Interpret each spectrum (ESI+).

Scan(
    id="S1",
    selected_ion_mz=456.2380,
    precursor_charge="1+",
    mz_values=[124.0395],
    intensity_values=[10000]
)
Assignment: Ion formula C26H34NO6+; adduct and structure open. Likely class: Prenol lipids. (p = 0.94). Collision energy 27.5.

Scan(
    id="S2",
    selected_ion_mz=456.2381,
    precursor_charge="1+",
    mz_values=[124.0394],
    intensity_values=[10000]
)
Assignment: Ion formula C26H34NO6+; adduct and structure open. (p = 0.94). Collision energy 27.5.

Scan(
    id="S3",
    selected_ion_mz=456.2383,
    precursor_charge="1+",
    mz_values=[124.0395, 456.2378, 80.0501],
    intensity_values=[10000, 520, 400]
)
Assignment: Ion formula C26H34NO6+; adduct and structure open. Likely class: Prenol lipids. (p = 0.94). Collision energy 27.5.

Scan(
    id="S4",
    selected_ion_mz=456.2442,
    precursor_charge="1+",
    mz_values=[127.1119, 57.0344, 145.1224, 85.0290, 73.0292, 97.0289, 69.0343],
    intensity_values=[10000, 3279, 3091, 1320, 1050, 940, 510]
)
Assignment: C19H38NO11+; most likely C19H34O11 as [M+NH4]+. No structure assigned. Likely class: Fatty Acyls. (p = 0.96). Collision energy 27.5.

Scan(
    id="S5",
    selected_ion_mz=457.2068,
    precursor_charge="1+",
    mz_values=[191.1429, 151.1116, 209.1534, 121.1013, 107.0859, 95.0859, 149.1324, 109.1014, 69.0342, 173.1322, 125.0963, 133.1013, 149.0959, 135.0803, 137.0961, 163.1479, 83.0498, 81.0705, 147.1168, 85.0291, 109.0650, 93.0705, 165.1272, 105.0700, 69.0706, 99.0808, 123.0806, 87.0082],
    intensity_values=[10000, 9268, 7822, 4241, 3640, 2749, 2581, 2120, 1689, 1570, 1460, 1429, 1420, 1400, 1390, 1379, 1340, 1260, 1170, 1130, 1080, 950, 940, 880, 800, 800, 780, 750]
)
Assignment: Ion formula C22H33O10+; adduct and structure open. (p = 0.95). Collision energy 27.5.

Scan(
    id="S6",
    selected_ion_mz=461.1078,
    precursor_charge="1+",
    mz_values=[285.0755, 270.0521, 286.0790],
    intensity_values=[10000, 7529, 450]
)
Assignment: C22H21O11+; most likely C22H20O11 as [M+H]+. No structure assigned. (p = 0.97). Collision energy 27.5.

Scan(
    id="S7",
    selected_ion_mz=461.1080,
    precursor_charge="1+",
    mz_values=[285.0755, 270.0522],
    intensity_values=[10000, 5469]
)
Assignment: C22H21O11+; most likely C22H20O11 as [M+H]+. No structure assigned. (p = 0.98). Collision energy 27.5.

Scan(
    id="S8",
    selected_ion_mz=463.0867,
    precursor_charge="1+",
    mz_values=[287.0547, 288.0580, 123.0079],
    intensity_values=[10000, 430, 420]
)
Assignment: Ion formula C21H19O12+; adduct and structure open. Likely class: Flavonoids. (p = 0.99). Collision energy 27.5.
Ranked candidates: O=C(O)C1OC(Oc2cc3c(O)cc(O)cc3[o+]c2-c2ccc(O)c(O)c2)C(O)C(O)C1O as [M]+ (10%); O=C(O)C1OC(Oc2cc(O)c3cc(O)c(-c4ccc(O)c(O)c4)[o+]c3c2)C(O)C(O)C1O as [M]+ (5%); Luteolin 7-glucuronide, O=C(O)C1OC(Oc2cc(O)c3c(=O)cc(-c4ccc(O)c(O)c4)oc3c2)C(O)C(O)C1O as [M+H]+ (4%); not listed (81%)

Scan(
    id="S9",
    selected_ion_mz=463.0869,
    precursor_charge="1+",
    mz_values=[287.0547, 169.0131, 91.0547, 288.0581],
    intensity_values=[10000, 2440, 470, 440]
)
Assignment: Ion formula C21H19O12+; adduct and structure open. Likely class: Flavonoids. (p = 1.00). Collision energy 27.5.

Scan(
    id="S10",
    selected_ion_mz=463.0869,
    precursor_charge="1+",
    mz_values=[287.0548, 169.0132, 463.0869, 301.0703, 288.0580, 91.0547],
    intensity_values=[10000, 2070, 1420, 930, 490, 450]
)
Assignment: Ion formula C21H19O12+; adduct and structure open. (p = 0.99). Collision energy 27.5.
Ranked candidates: O=C(O)C1OC(Oc2cc3c(O)cc(O)cc3[o+]c2-c2ccc(O)c(O)c2)C(O)C(O)C1O as [M]+ (10%); O=C(O)C1OC(Oc2cc(O)c3cc(O)c(-c4ccc(O)c(O)c4)[o+]c3c2)C(O)C(O)C1O as [M]+ (5%); Luteolin 7-glucuronide, O=C(O)C1OC(Oc2cc(O)c3c(=O)cc(-c4ccc(O)c(O)c4)oc3c2)C(O)C(O)C1O as [M+H]+ (4%); not listed (81%)

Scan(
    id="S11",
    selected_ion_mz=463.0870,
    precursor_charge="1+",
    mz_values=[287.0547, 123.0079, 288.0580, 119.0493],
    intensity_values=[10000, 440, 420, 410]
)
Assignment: Ion formula C21H19O12+; adduct and structure open. Likely class: Flavonoids. (p = 0.99). Collision energy 27.5.
Ranked candidates: O=C(O)C1OC(Oc2cc3c(O)cc(O)cc3[o+]c2-c2ccc(O)c(O)c2)C(O)C(O)C1O as [M]+ (10%); O=C(O)C1OC(Oc2cc(O)c3cc(O)c(-c4ccc(O)c(O)c4)[o+]c3c2)C(O)C(O)C1O as [M]+ (5%); Luteolin 7-glucuronide, O=C(O)C1OC(Oc2cc(O)c3c(=O)cc(-c4ccc(O)c(O)c4)oc3c2)C(O)C(O)C1O as [M+H]+ (4%); not listed (81%)

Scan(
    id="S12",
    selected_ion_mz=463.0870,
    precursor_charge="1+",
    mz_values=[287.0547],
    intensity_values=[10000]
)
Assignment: Ion formula C21H19O12+; adduct and structure open. (p = 0.93). Collision energy 27.5.
Ranked candidates: O=C(O)C1OC(Oc2cc(O)c3cc(O)c(-c4ccc(O)c(O)c4)[o+]c3c2)C(O)C(O)C1O as [M]+ (21%); O=C(O)C1OC(Oc2cc3c(O)cc(O)cc3[o+]c2-c2ccc(O)c(O)c2)C(O)C(O)C1O as [M]+ (18%); Scutellarein-7-glucuronide, O=C(O)C1OC(Oc2cc3oc(-c4ccc(O)cc4)cc(=O)c3c(O)c2O)C(O)C(O)C1O as [M+H]+ (5%); not listed (56%)

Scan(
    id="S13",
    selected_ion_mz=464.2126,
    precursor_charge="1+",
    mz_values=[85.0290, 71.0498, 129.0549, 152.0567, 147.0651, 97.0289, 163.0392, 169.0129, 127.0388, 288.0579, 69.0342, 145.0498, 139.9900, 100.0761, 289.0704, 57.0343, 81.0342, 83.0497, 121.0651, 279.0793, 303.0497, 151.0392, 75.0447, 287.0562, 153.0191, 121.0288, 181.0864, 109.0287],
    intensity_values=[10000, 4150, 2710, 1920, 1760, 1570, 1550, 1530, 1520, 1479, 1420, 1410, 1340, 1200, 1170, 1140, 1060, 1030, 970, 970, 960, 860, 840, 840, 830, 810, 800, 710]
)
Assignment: C20H34NO11+; most likely C20H30O11 as [M+NH4]+. No structure assigned. (p = 1.00). Collision energy 27.5.

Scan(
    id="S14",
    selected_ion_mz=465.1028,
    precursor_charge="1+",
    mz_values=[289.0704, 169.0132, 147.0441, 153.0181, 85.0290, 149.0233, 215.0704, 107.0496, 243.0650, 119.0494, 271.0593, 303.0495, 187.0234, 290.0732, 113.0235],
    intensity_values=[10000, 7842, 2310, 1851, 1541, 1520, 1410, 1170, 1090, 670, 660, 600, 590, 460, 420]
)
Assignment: Ion formula C21H21O12+; adduct and structure open. Likely class: Flavonoids. (p = 1.00). Collision energy 27.5.

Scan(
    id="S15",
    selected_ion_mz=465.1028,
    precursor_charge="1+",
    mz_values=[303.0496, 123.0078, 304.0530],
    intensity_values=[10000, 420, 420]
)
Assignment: Ion formula C21H21O12+; adduct and structure open. Likely class: Flavonoids. (p = 1.00). Collision energy 27.5.

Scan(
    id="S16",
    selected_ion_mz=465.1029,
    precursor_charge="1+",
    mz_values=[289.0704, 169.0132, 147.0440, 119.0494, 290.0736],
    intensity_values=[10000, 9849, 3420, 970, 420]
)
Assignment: Ion formula C21H21O12+; adduct and structure open. (p = 1.00). Collision energy 27.5.

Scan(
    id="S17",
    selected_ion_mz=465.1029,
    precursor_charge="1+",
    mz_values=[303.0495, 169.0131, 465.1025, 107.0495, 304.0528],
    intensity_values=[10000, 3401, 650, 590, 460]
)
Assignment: Ion formula C21H21O12+; adduct and structure open. Likely class: Flavonoids. (p = 1.00). Collision energy 27.5.

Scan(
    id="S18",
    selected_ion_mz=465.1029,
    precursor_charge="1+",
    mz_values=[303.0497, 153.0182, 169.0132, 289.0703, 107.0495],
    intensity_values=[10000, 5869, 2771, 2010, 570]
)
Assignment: Ion formula C21H21O12+; adduct and structure open. Likely class: Flavonoids. (p = 1.00). Collision energy 27.5.

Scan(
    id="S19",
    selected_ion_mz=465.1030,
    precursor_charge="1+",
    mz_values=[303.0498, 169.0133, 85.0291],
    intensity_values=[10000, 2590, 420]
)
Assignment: Ion formula C21H21O12+; adduct and structure open. Likely class: Flavonoids. (p = 1.00). Collision energy 27.5.

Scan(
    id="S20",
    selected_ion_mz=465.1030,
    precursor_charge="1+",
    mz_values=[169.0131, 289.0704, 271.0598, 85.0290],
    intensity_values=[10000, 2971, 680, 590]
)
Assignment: Ion formula C21H21O12+; adduct and structure open. (p = 1.00). Collision energy 27.5.

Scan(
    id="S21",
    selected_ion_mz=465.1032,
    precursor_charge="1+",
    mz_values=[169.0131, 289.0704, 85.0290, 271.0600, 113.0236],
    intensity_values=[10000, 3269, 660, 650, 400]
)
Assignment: Ion formula C21H21O12+; adduct and structure open. (p = 1.00). Collision energy 27.5.

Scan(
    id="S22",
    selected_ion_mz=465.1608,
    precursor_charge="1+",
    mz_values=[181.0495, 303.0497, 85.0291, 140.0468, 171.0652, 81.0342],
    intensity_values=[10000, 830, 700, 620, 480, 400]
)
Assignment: C19H29O13+; most likely C19H28O13 as [M+H]+. No structure assigned. Likely class: Tannins. (p = 0.99). Collision energy 27.5.
Ranked candidates for C19H28O13 [M+H]+: COc1cc(C(=O)OCC2OC(OCC(O)C(O)CO)C(O)C(O)C2O)cc(OC)c1O (in silico) (20%); not listed (80%)

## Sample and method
Species named by the depositors: Scutellaria barbata
Instrument: Q Exactive
Project: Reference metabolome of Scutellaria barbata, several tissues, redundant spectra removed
